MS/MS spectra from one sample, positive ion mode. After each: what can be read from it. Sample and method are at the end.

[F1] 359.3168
67.0541 6 C5H7+
69.0698 4 C5H9+
71.0852 23 C5H11+
81.0696 25 C6H9+
83.0852 15 C6H11+
85.1009 31 C6H13+
95.0852 58 C7H11+
96.0888 4
97.1009 24 C7H13+
99.1168 5 C7H15+
109.1009 29 C8H13+
111.1163 11 C8H15+
113.1326 4
123.1166 17 C9H15+
125.1321 3 C9H17+
137.1322 9 C10H17+
151.1480 4 C11H19+
249.2576 8 C18H33+
267.2679 86 C18H35O+
268.2716 18
285.2780 13 C18H37O2+
341.3044 100 C21H41O3+
342.3081 23
-> MG 18:0, C21H42O4, [M+H]+ (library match). (monoacylglycerol). Retention time: 972 s.

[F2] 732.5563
71.0854 6 C5H11+
81.0697 11 C6H9+
83.0856 11 C6H11+
85.1016 11 C6H13+
95.0855 21 C7H11+
97.1010 11 C7H13+
109.1010 15 C8H13+
111.1172 6 C8H15+
112.0277 6
121.1013 5 C9H13+
123.1165 8 C9H15+
135.1181 6
137.1332 4
149.1328 4
223.0479 5
239.2382 8
245.1588 28
254.1643 3
279.2673 5 C19H35O+
282.2798 8 C18H36NO+
313.2745 7 C19H37O3+
322.3125 4
323.2259 4
341.3051 3
353.3036 6 C22H41O3+
378.2892 27
378.7909 9
415.2731 5
557.4426 40
557.9432 20
558.4476 4
591.5347 100 C38H71O4+
592.5394 42
593.5392 7
732.5534 45 C40H79NO8P+ (precursor)
-> Lipid: PE 35:1 (C40H78NO8P, [M+H]+). Sum composition; the individual chains are not resolved. Retention time: 975 s.

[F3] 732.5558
71.0853 6 C5H11+
81.0699 9 C6H9+
83.0853 11 C6H11+
85.1012 7 C6H13+
95.0853 21 C7H11+
97.1013 10 C7H13+
109.1012 17 C8H13+
111.1163 4
112.0278 4
121.1007 5 C9H13+
123.1171 6 C9H15+
135.1167 4
137.1326 4
223.0502 4
239.2365 9 C16H31O+
245.1582 20
279.2682 4
282.2792 9 C18H36NO+
313.2735 6 C19H37O3+
322.3115 4
323.2254 3
353.3049 4 C22H41O3+
378.2887 23
378.7908 9
415.2733 6
557.4417 30
557.9437 17
591.5343 100 C38H71O4+
592.5370 39
593.5410 8
732.5519 48 C40H79NO8P+ (precursor)
-> Fragments are those of a phosphatidylethanolamine. Mass fits PE 35:1, C40H78NO8P, as [M+H]+. Retention time: 975 s.

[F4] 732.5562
71.0855 4 C5H11+
81.0695 9 C6H9+
83.0852 9 C6H11+
85.1009 9 C6H13+
95.0852 18 C7H11+
97.1008 10 C7H13+
107.0852 4
109.1004 15 C8H13+
111.1157 3
112.0276 3
121.1006 3
123.1168 8 C9H15+
135.1165 5 C10H15+
137.1335 4
149.1315 3
239.2370 7 C16H31O+
245.1578 11
261.2583 3
279.2664 5
282.2797 8 C18H36NO+
313.2736 7 C19H37O3+
322.3099 3
353.3058 4 C22H41O3+
378.2885 15
378.7900 5
557.4421 19
557.9427 9
558.4463 3
591.5333 100 C38H71O4+
592.5359 41
593.5389 8
732.5511 44 C40H79NO8P+ (precursor)
-> Fragments are those of a phosphatidylethanolamine. Mass fits PE 35:1, C40H78NO8P, as [M+H]+. Retention time: 977 s.

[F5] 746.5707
69.0691 5 C5H9+
81.0693 18 C6H9+
83.0850 19 C6H11+
85.1004 6 C6H13+
93.0694 8 C7H9+
95.0849 35 C7H11+
97.1008 24 C7H13+
109.1011 25 C8H13+
111.1170 6 C8H15+
121.1013 17 C9H13+
123.1157 11
135.1167 14 C10H15+
137.1319 6 C10H17+
149.1329 11 C11H17+
233.2269 6 C17H29+
294.2769 8
325.2724 8 C20H37O3+
565.4109 7
591.5334 40 C38H71O4+
592.5358 17
603.5337 100 C39H71O4+
604.5370 44
605.5431 13
744.5530 39
746.5693 47 C41H81NO8P+ (precursor)
-> Ion formula C41H81NO8P+; adduct and structure open. Class: Glycerophospholipids. (p = 0.98). Retention time: 981 s.

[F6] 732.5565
69.0702 5 C5H9+
71.0851 8 C5H11+
81.0703 14 C6H9+
83.0854 17 C6H11+
85.1015 12 C6H13+
93.0704 3
95.0856 33 C7H11+
97.1010 16 C7H13+
107.0855 4
109.1010 23 C8H13+
111.1166 6 C8H15+
121.1010 5 C9H13+
123.1168 11 C9H15+
135.1165 8 C10H15+
137.1322 6 C10H17+
149.1332 5 C11H17+
151.1485 3
165.1636 3
239.2376 14 C16H31O+
261.2588 5
279.2681 6 C19H35O+
282.2791 12 C18H36NO+
313.2743 7 C19H37O3+
322.3098 6 C21H40NO+
353.3047 5 C22H41O3+
591.5339 100 C38H71O4+
592.5383 41
593.5413 7
732.5536 46 C40H79NO8P+ (precursor)
-> Lipid: PE 35:1 (C40H78NO8P, [M+H]+). Retention time: 989 s.

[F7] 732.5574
69.0703 5 C5H9+
71.0855 6 C5H11+
81.0699 12 C6H9+
83.0854 15 C6H11+
85.1009 9 C6H13+
95.0857 22 C7H11+
97.1010 13 C7H13+
109.1014 19 C8H13+
111.1171 6 C8H15+
121.1021 7 C9H13+
123.1167 10 C9H15+
135.1170 6 C10H15+
149.1323 4 C11H17+
239.2368 11 C16H31O+
261.2571 4
279.2677 5 C19H35O+
282.2795 9 C18H36NO+
313.2745 6 C19H37O3+
322.3125 5
353.3051 5 C22H41O3+
591.5347 100 C38H71O4+
592.5380 42
593.5433 8
732.5538 43 C40H79NO8P+ (precursor)
-> PE 35:1, C40H78NO8P, [M+H]+; phosphatidylethanolamine by its class-specific fragments. Retention time: 990 s.

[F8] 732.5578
71.0853 5 C5H11+
81.0695 10 C6H9+
83.0856 9 C6H11+
85.1011 7 C6H13+
95.0854 22 C7H11+
97.1013 13 C7H13+
109.1012 14 C8H13+
111.1168 5 C8H15+
121.1011 6 C9H13+
123.1170 8 C9H15+
135.1163 6 C10H15+
137.1317 5 C10H17+
149.1334 4
239.2373 10 C16H31O+
279.2682 5 C19H35O+
282.2797 8 C18H36NO+
313.2750 6
322.3106 5 C21H40NO+
353.3046 5 C22H41O3+
591.5346 100 C38H71O4+
592.5380 39
593.5411 8
732.5536 41 C40H79NO8P+ (precursor)
-> Lipid: PE 35:1 (C40H78NO8P, [M+H]+). Retention time: 992 s.

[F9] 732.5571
69.0692 4 C5H9+
71.0852 5 C5H11+
81.0698 12 C6H9+
83.0853 11 C6H11+
85.1014 9 C6H13+
95.0853 20 C7H11+
97.1009 8 C7H13+
109.1013 17 C8H13+
111.1165 4 C8H15+
121.1012 5 C9H13+
123.1163 9 C9H15+
135.1167 5 C10H15+
149.1324 4
239.2363 9 C16H31O+
279.2681 4 C19H35O+
282.2785 9 C18H36NO+
313.2726 5 C19H37O3+
353.3045 4 C22H41O3+
591.5343 100 C38H71O4+
592.5366 36
593.5417 9
732.5531 43 C40H79NO8P+ (precursor)
-> PE 35:1, C40H78NO8P, [M+H]+; phosphatidylethanolamine by its class-specific fragments. Retention time: 1004 s.

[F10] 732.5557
69.0702 4
71.0854 4 C5H11+
81.0698 10 C6H9+
83.0853 13 C6H11+
85.1014 7 C6H13+
95.0854 22 C7H11+
97.1011 10 C7H13+
109.1010 15 C8H13+
111.1165 6 C8H15+
121.1006 6 C9H13+
123.1167 12 C9H15+
135.1167 5 C10H15+
137.1322 4
149.1324 4 C11H17+
151.1478 3
239.2369 9 C16H31O+
261.2573 3
279.2675 5 C19H35O+
282.2796 7 C18H36NO+
313.2745 5 C19H37O3+
353.3051 4
591.5338 100 C38H71O4+
592.5367 42
593.5411 7
732.5528 48 C40H79NO8P+ (precursor)
-> Lipid: PE 35:1 (C40H78NO8P, [M+H]+). Retention time: 1006 s.

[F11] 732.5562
71.0854 4 C5H11+
81.0700 12 C6H9+
83.0858 12 C6H11+
85.1011 7 C6H13+
93.0697 3
95.0853 19 C7H11+
97.1010 10 C7H13+
109.1012 14 C8H13+
111.1172 5 C8H15+
121.1009 5 C9H13+
123.1170 8 C9H15+
135.1166 4 C10H15+
137.1321 4
149.1329 4 C11H17+
239.2381 9
261.2568 4
279.2675 4 C19H35O+
282.2794 9 C18H36NO+
313.2758 6
322.3120 4
353.3060 4 C22H41O3+
591.5344 100 C38H71O4+
592.5371 41
593.5403 6
732.5526 42 C40H79NO8P+ (precursor)
-> Level 3: PE 35:1 | C40H78NO8P | [M+H]+. Retention time: 1007 s.

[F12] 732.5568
71.0853 4
81.0696 10 C6H9+
83.0854 11 C6H11+
85.1011 8 C6H13+
95.0855 20 C7H11+
97.1011 11 C7H13+
109.1010 14 C8H13+
111.1167 4
121.1014 3
123.1169 8 C9H15+
135.1167 5 C10H15+
137.1331 4 C10H17+
239.2374 9 C16H31O+
279.2687 3
282.2797 8 C18H36NO+
313.2747 6 C19H37O3+
322.3112 4
353.3055 4
591.5352 100 C38H71O4+
592.5377 38
593.5414 8
732.5542 36 C40H79NO8P+ (precursor)
-> phosphatidylethanolamine; PE 35:1; C40H78NO8P; [M+H]+. Retention time: 1020 s.

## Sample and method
Species: Burkholderia
Mass spectrometer: impact
Strain: Burkholderia cenocepacia J2315
Genotype: hmgA variant
Medium: LB
Extract: solid-phase extraction
Dataset: Burkholderia trimethoprim LB
Tags: Burkholderia, Trimethoprim
Repository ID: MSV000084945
